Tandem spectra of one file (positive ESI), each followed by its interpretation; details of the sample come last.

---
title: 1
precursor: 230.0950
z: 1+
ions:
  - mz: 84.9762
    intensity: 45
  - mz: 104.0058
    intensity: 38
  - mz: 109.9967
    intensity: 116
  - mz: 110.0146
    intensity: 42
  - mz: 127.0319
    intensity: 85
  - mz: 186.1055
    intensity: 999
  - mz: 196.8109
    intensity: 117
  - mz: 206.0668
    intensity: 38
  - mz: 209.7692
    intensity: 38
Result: Composition C9H16N3O2S+; not identified further. Retention 734 s.
Annotated peaks: 127.0319 = C5H7N2S+; 186.1055 = C8H16N3S+

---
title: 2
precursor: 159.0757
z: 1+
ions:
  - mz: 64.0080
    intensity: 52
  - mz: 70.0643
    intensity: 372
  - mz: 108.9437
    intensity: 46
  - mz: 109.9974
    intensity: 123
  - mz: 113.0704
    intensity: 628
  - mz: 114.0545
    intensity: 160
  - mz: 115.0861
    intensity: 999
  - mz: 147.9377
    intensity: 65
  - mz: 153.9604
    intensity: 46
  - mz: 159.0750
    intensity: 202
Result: Likely formula C6H10N2O3 ([M+H]+, ion C6H11N2O3+). Likely class: Carboxylic acids and derivatives. Retention 802 s.
Annotated peaks: 70.0643 = C4H8N+; 113.0704 = C5H9N2O+; 114.0545 = C5H8NO2+; 115.0861 = C5H11N2O+; 159.0750 = C6H11N2O3+ (precursor)
Chance of each structure for C6H10N2O3 [M+H]+: 3-amino-2-oxopiperidine-1-carboxylic acid, NC1CCCN(C(=O)O)C1=O 0.09; 2-oxo-1,3-diazepane-4-carboxylic acid, O=C1NCCCC(C(=O)O)N1 0.05; other 0.86

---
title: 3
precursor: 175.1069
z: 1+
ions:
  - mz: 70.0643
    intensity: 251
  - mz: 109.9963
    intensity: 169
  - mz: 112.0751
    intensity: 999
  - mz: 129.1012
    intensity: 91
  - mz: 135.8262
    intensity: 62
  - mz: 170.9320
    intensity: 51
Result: Likely formula C7H14N2O3 ([M+H]+, ion C7H15N2O3+). Likely class: Carboxylic acids and derivatives. Retention 670 s.
Annotated peaks: 70.0643 = C4H8N+; 112.0751 = C6H10NO+; 129.1012 = C6H13N2O+
Chance of each structure for C7H14N2O3 [M+H]+: N-epsilon-Formyl-L-lysine, NC(CCCCNC=O)C(=O)O 0.12; other 0.88

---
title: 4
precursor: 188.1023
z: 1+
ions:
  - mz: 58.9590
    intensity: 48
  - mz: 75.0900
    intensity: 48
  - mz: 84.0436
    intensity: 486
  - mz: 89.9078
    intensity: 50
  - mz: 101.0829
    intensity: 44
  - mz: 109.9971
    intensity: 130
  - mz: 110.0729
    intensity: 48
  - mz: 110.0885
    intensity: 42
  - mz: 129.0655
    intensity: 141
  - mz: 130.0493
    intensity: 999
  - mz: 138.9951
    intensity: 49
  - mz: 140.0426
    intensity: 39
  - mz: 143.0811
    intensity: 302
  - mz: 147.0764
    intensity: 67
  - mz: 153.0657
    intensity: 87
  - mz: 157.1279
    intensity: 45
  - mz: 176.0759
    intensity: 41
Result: Likely formula C7H13N3O3 ([M+H]+, ion C7H14N3O3+). Likely class: Carboxylic acids and derivatives. Retention 707 s.
Annotated peaks: 84.0436 = C4H6NO+; 129.0655 = C5H9N2O2+; 130.0493 = C5H8NO3+; 143.0811 = C6H11N2O2+; 147.0764 = C5H11N2O3+; 153.0657 = C7H9N2O2+
Chance of each structure for C7H13N3O3 [M+H]+: CC(=N)NC(=O)CCC(N)C(=O)O (in silico) 0.11; C=C(N)NC(CCC(N)=O)C(=O)O (in silico) 0.06; other 0.83

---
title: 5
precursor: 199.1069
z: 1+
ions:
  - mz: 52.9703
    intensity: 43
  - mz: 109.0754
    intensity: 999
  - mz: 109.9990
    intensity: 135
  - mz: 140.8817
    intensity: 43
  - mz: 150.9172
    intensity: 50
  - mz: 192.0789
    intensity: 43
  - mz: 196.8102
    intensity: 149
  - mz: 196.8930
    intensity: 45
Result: Likely formula C9H14N2O3 ([M+H]+, ion C9H15N2O3+). Retention 1469 s.
Annotated peaks: 109.0754 = C6H9N2+

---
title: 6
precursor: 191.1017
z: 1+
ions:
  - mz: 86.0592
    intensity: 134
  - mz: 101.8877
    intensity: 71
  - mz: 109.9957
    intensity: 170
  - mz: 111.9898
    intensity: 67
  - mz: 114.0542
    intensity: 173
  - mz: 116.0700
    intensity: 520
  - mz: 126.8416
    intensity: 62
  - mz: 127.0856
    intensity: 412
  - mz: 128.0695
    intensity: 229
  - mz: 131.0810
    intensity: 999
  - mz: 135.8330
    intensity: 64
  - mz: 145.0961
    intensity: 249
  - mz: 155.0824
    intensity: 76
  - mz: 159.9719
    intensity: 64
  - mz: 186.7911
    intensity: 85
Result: Likely formula C7H14N2O4 ([M+H]+, ion C7H15N2O4+). Likely class: Carboxylic acids and derivatives. Retention 627 s.
Annotated peaks: 86.0592 = C4H8NO+; 114.0542 = C5H8NO2+; 116.0700 = C5H10NO2+; 127.0856 = C6H11N2O+; 128.0695 = C6H10NO2+; 131.0810 = C5H11N2O2+; 145.0961 = C6H13N2O2+

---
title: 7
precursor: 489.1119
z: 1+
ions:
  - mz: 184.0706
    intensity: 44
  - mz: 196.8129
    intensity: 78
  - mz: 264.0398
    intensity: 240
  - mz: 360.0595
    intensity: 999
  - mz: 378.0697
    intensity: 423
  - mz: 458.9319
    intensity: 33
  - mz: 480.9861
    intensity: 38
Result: Composition C14H27N4O11P2+; not identified further. Likely class: Pyrimidine nucleotides. Retention 777 s.
Annotated peaks: 184.0706 = C7H10N3O3+

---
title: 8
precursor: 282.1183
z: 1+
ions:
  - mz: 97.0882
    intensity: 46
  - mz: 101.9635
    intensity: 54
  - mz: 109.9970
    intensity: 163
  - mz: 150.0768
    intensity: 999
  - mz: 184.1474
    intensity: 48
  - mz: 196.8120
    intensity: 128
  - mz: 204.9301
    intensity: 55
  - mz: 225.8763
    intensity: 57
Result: Composition C11H16N5O4+; not identified further. Retention 754 s.
Annotated peaks: 150.0768 = C6H8N5+

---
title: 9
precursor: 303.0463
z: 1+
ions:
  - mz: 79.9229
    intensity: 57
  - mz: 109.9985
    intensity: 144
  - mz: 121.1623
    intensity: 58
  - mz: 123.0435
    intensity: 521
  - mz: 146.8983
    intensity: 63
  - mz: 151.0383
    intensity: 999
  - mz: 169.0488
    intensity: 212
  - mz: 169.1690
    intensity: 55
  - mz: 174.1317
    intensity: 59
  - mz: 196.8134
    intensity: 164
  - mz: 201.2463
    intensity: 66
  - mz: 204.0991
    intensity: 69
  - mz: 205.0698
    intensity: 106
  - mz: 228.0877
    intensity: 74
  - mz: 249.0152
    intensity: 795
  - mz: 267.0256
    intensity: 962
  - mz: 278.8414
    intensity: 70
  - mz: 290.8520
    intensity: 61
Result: Likely formula C8H15O10P ([M+H]+, ion C8H16O10P+). Retention 839 s.
Annotated peaks: 123.0435 = C7H7O2+; 151.0383 = C8H7O3+; 205.0698 = C8H13O6+; 249.0152 = C8H10O7P+; 267.0256 = C8H12O8P+
Chance of each structure for C8H15O10P [M+H]+: O=C(O)CC1OC(COP(=O)(O)O)C(O)C(O)C1O 0.09; O=C(O)C(=O)CC(O)CC(O)C(O)COP(=O)(O)O (in silico) 0.04; other 0.87

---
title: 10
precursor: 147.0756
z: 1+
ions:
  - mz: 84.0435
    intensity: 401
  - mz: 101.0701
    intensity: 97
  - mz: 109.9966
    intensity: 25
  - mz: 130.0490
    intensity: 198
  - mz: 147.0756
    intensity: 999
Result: Best structure, with high confidence: Glutamine, NC(=O)CCC(N)C(=O)O (C5H10N2O3, [M+H]+). Likely class: Carboxylic acids and derivatives. Retention 759 s.
Annotated peaks: 84.0435 = C4H6NO+; 101.0701 = C4H9N2O+; 130.0490 = C5H8NO3+; 147.0756 = C5H11N2O3+ (precursor)
Chance of each structure for C5H10N2O3 [M+H]+: Glutamine, NC(=O)CCC(N)C(=O)O 0.91; other 0.09

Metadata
Organism or sample type: Schizosaccharomyces pombe
MS platform: LTQ Orbitrap Classic (Thermo Scientific)
Material: cell extract
Dataset: MetaboLights MTBLS316 - GNPS Specific biomarkers for stochastic division patterns and starvation-induced quiescence under limited glucose levels in fission yeast
